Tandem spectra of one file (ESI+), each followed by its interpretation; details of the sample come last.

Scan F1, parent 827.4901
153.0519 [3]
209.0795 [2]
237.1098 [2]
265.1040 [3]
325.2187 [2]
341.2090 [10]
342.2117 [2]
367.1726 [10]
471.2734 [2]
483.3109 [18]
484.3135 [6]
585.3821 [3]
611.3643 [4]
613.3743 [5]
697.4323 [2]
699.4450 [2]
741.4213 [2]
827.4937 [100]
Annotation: Likely formula C45H72O12 ([M+Na]+, ion C45H72NaO12+). (p = 0.97). RT = 4.1 min

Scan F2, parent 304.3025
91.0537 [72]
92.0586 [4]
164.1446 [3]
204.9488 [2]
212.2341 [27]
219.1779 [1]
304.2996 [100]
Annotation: Benzododecinium, CCCCCCCCCCCC[N+](C)(C)Cc1ccccc1 or a close isomer (C21H38N, [M]+). (p = 0.96). RT = 7.6 min.
Ranked candidates for C21H38N [M]+: Benzododecinium, CCCCCCCCCCCC[N+](C)(C)Cc1ccccc1 0.48; other 0.52

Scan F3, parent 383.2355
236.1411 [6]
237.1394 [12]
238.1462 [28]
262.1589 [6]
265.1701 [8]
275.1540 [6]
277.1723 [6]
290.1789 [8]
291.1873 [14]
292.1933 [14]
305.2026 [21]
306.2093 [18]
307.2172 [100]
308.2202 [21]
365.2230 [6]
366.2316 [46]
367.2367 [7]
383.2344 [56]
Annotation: Likely formula C23H30N2O3 ([M+H]+, ion C23H31N2O3+). (p = 0.92). RT = 2.8 min

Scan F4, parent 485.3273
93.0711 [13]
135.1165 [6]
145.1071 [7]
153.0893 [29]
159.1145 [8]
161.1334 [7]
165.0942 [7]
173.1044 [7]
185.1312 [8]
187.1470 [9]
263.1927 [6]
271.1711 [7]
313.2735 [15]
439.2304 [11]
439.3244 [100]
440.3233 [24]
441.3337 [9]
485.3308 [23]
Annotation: The ion is C30H45O5+. (p = 0.95). RT = 4.1 min

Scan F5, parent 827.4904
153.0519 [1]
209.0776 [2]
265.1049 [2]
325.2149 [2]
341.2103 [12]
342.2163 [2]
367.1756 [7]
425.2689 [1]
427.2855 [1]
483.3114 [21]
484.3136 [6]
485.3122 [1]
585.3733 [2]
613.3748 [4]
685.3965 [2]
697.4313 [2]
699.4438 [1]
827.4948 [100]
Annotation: Likely formula C45H72O12 ([M+Na]+, ion C45H72NaO12+). (p = 0.98). RT = 4.3 min

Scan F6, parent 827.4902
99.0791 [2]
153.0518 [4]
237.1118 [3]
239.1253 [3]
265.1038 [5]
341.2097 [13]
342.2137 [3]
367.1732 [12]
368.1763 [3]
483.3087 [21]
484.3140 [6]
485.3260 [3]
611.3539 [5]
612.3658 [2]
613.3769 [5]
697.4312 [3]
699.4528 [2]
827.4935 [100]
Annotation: Likely formula C45H72O12 ([M+Na]+, ion C45H72NaO12+). (p = 0.97). RT = 4.1 min

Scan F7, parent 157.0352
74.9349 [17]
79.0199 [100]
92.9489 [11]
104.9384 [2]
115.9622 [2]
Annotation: The ion is C4H13O2S2+. (p = 0.99). RT = 6.1 min

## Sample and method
Acquired on: Maxis II HD Bruker q-TOF
Study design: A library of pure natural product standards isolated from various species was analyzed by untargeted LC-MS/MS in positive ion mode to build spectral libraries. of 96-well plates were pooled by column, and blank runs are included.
Sample metadata: run type: standard
Project: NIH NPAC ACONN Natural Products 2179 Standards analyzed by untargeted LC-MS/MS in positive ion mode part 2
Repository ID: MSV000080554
